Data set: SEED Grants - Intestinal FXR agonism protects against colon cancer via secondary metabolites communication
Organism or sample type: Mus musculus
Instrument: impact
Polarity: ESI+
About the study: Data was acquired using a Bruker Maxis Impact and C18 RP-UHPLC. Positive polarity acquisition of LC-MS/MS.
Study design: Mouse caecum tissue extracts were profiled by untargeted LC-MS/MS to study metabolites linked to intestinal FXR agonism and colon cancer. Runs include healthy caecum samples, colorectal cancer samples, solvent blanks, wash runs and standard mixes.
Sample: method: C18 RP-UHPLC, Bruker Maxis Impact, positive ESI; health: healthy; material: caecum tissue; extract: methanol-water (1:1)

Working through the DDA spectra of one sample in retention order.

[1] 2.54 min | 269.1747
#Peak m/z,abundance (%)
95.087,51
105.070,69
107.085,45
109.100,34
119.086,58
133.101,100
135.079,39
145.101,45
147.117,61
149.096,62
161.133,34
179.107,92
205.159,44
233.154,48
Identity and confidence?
Level 3: related to the [M+H]+ ion of artemisinin, CC1CCC2C(C)C(=O)OC3OC4(C)CCC1C32OO4, with +H2 -O (-13.9793 Da). (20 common, 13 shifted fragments) Ion C15H25O4+, neutral C15H24O4. The link is tentative.
Fragment ions: m/z 233.154 C15H21O2+ (loss of 2 H2O) | m/z 205.159 C14H21O+ (loss of CH2O2 + H2O) | m/z 179.107 C11H15O2+ (loss of C4H10O2) | m/z 149.096 C10H13O+ (loss of C5H12O3) | m/z 147.117 C11H15+ (loss of C4H10O4) | m/z 145.101 C11H13+ (loss of C4H12O4) | m/z 133.101 C10H13+ (loss of C5H12O4) | m/z 119.086 C9H11+ (loss of C6H14O4) | m/z 107.085 C8H11+ (loss of C7H14O4) | m/z 105.070 C8H9+ (loss of C7H16O4)

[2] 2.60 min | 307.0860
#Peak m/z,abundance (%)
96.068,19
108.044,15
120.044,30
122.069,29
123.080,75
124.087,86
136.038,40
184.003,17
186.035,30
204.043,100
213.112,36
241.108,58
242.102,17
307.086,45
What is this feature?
Likely formula C13H14N4O3S ([M+H]+, ion C13H15N4O3S+).
Fragment ions: m/z 307.086 C13H15N4O3S+ precursor | m/z 241.108 C13H13N4O+ (loss of H2O2S) | m/z 213.112 C12H13N4+ (loss of CH2O3S) | m/z 186.035 C8H10O3S+• | m/z 136.038 C5H4N4O+• | m/z 124.087 C6H10N3+ (loss of C7H5NO3S) | m/z 123.080 C8H11O+ (loss of C5H4N4O2S) | m/z 120.044 C7H6NO+ (loss of C6H9N3O2S) | m/z 108.044 C6H6NO+ (loss of C7H9N3O2S)
Ranked candidates for C13H14N4O3S [M+H]+: Cc1cc(C)nc(NS(=O)(=O)c2ccc(NC=O)cc2)n1 (0.45) | formylsulfamethin, Cc1cc(NS(=O)(=O)c2ccc(NC=O)cc2)nc(C)n1 (0.05) | C=Nc1ccc(S(=O)(=O)Nc2nc(C)cc(C)n2)cc1O (in silico) (0.04) | none of these (0.46)

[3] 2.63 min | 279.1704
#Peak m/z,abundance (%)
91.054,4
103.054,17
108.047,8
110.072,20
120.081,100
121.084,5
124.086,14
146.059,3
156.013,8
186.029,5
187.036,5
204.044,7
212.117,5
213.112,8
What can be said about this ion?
Likely formula C15H22N2O3 ([M+H]+, ion C15H23N2O3+). Class: Carboxylic acids and derivatives.
Fragment ions: m/z 120.081 C8H10N+ (loss of C7H13NO3) | m/z 103.054 C8H7+ (loss of C7H16N2O3) | m/z 91.054 C7H7+ (loss of C8H16N2O3)

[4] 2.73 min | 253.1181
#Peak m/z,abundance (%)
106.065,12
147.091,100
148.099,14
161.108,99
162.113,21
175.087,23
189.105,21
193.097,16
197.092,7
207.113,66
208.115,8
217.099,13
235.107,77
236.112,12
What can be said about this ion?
Likely formula C12H16N2O4 ([M+H]+, ion C12H17N2O4+).
Fragment ions: m/z 235.107 C12H15N2O3+ (loss of H2O) | m/z 207.113 C11H15N2O2+ (loss of CH2O2) | m/z 197.092 C9H13N2O3+ (loss of C3H4O) | m/z 193.097 C10H13N2O2+ (loss of C2H4O2) | m/z 175.087 C10H11N2O+ (loss of C2H6O3) | m/z 161.108 C10H13N2+ (loss of C2H4O4) | m/z 148.099 C9H12N2+• | m/z 147.091 C9H11N2+ (loss of C3H6O4) | m/z 106.065 C7H8N+ (loss of C5H9NO4)
Ranked candidates for C12H16N2O4 [M+H]+: 3-ethyl-2,5-pyrazinedipropanoic acid, CCc1nc(CCC(=O)O)cnc1CCC(=O)O (0.43) | Cc1nc(CCC(=O)O)c(C)nc1CCC(=O)O (0.11) | O=C(O)CCCc1cnc(CCCC(=O)O)cn1 (in silico) (0.03) | none of these (0.43)

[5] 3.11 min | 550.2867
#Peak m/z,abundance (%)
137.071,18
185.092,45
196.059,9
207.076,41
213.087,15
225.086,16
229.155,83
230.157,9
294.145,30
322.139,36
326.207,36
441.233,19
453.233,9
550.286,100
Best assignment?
Likely formula C26H39N5O8 ([M+H]+, ion C26H40N5O8+).
Fragment ions: m/z 550.286 C26H40N5O8+ precursor | m/z 453.233 C21H33N4O7+ (loss of C5H7NO) | m/z 441.233 C20H33N4O7+ (loss of C6H7NO) | m/z 326.207 C16H28N3O4+ | m/z 322.139 C15H20N3O5+ | m/z 294.145 C14H20N3O4+ | m/z 229.155 C11H21N2O3+ | m/z 213.087 C9H13N2O4+ | m/z 207.076 C10H11N2O3+ | m/z 196.059 C7H8N4O3+• | m/z 185.092 C8H13N2O3+ | m/z 137.071 C7H9N2O+

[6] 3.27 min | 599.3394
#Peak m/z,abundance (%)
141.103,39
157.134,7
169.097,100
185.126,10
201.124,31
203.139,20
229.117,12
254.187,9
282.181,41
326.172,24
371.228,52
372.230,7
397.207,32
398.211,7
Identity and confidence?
Likely formula C27H46N6O9 ([M+H]+, ion C27H47N6O9+). Class: Polypeptides.
Fragment ions: m/z 397.207 C18H29N4O6+ | m/z 326.172 C15H24N3O5+ | m/z 282.181 C14H24N3O3+ | m/z 254.187 C13H24N3O2+ | m/z 229.117 C8H15N5O3+• | m/z 203.139 C9H19N2O3+ | m/z 201.124 C9H17N2O3+ | m/z 169.097 C8H13N2O2+ | m/z 157.134 C8H17N2O+ | m/z 141.103 C7H13N2O+

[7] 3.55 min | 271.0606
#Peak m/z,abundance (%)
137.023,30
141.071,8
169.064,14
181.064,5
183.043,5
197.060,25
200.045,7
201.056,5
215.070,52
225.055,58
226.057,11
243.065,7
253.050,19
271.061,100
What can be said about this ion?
The ion is C15H11O5+.
Fragment ions: m/z 271.061 C15H11O5+ precursor | m/z 253.050 C15H9O4+ (loss of H2O) | m/z 243.065 C14H11O4+ (loss of CO) | m/z 225.055 C14H9O3+ (loss of CH2O2) | m/z 215.070 C13H11O3+ (loss of C2O2) | m/z 197.060 C13H9O2+ (loss of C2H2O3) | m/z 181.064 C13H9O+ (loss of C2H2O4) | m/z 169.064 C12H9O+ (loss of C3H2O4) | m/z 137.023 C7H5O3+ (loss of C8H6O2)

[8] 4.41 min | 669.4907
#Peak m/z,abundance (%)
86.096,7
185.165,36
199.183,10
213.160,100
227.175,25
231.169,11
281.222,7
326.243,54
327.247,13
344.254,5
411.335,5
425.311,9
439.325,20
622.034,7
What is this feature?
Likely formula C34H64N6O7 ([M+H]+, ion C34H65N6O7+).
Fragment ions: m/z 344.254 C17H34N3O4+ | m/z 326.243 C17H32N3O3+ | m/z 281.222 C16H29N2O2+ | m/z 231.169 C11H23N2O3+ | m/z 227.175 C12H23N2O2+ | m/z 213.160 C11H21N2O2+ | m/z 185.165 C10H21N2O+ | m/z 86.096 C5H12N+

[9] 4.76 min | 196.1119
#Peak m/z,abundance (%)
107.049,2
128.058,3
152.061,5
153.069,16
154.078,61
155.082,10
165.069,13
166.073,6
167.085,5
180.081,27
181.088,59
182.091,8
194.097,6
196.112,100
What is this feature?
The ion is C14H14N+.
Fragment ions: m/z 196.112 C14H14N+ precursor | m/z 181.088 C13H11N+• | m/z 180.081 C13H10N+ (loss of CH4) | m/z 167.085 C13H11+ (loss of CH3N) | m/z 165.069 C13H9+ (loss of CH5N) | m/z 154.078 C12H10+• | m/z 153.069 C12H9+ (loss of C2H5N)

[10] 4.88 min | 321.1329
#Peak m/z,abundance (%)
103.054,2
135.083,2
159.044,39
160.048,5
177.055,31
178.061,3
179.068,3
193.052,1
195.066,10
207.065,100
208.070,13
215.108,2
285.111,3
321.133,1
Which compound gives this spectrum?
Putatively mycophenolic acid (C17H20O6, [M+H]+): COc1c(C)c2c(c(O)c1CC=C(C)CCC(=O)O)C(=O)OC2.
Fragment ions: m/z 321.133 C17H21O6+ precursor | m/z 207.065 C11H11O4+ (loss of C6H10O2) | m/z 195.066 C10H11O4+ (loss of C7H10O2) | m/z 177.055 C10H9O3+ (loss of C7H12O3) | m/z 159.044 C10H7O2+ (loss of C7H14O4) | m/z 103.054 C8H7+

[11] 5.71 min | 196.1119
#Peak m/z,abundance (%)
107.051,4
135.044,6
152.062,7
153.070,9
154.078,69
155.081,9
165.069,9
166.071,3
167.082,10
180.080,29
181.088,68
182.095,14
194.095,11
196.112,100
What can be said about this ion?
The ion is C14H14N+.
Fragment ions: m/z 196.112 C14H14N+ precursor | m/z 181.088 C13H11N+• | m/z 180.080 C13H10N+ (loss of CH4) | m/z 165.069 C13H9+ (loss of CH5N) | m/z 154.078 C12H10+• | m/z 153.070 C12H9+ (loss of C2H5N)

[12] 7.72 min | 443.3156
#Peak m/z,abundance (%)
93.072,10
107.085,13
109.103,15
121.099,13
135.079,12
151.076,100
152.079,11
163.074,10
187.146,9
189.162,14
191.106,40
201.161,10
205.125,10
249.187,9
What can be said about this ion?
The ion is C28H43O4+.
Fragment ions: m/z 191.106 C12H15O2+ | m/z 151.076 C9H11O2+ | m/z 107.085 C8H11+
Ranked candidates for C28H42O4 [M+H]+: CC(=CCCC(C)=CCCC1(C)CCc2cc(O)c(C)c(C)c2O1)CCC=C(CO)CO (0.20) | CC(=CCCC(C)=CCCC1(C)CCc2c(C)c(O)cc(C)c2O1)CCC=C(CO)CO (0.16) | COc1cc(C)c2c(c1)CCC(C)(CCC=C(C)CCC=C(C)CCCC(C)C(=O)O)O2 (0.13) | CC(=CCCC1(C)CCc2c(C)c(O)cc(C)c2O1)CCC=C(C)CCCC(C)C(=O)O (0.13) | CC(C)=CC(O)C(O)C(C)=CCCC(C)=CCCC1(C)CCc2cc(O)c(C)c(C)c2O1 (0.05) | none of these (0.33)

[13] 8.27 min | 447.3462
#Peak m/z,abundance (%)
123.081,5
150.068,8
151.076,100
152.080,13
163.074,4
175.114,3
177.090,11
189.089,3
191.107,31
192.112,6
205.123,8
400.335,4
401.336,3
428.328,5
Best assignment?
The ion is C28H47O4+.
Fragment ions: m/z 205.123 C13H17O2+ | m/z 191.107 C12H15O2+ | m/z 177.090 C11H13O2+ | m/z 151.076 C9H11O2+ | m/z 123.081 C8H11O+

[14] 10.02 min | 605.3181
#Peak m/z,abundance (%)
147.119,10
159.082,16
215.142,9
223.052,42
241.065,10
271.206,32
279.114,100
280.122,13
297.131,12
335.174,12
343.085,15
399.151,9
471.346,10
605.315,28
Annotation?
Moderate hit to Bis (2,4-di-tert-butylphenyl) pentaerythritol diphosphite, CC(C)(C)c1ccc(OP2OCC3(CO2)COP(Oc2ccc(C(C)(C)C)cc2C(C)(C)C)OC3)c(C(C)(C)C)c1; C33H50O6P2 as [M+H]+. The formula is firmer than the structure.
Fragment ions: m/z 605.315 C33H51O6P2+ precursor | m/z 335.174 C12H33O6P2+ | m/z 279.114 C15H20O3P+ | m/z 271.206 C19H27O+ | m/z 223.052 C11H12O3P+
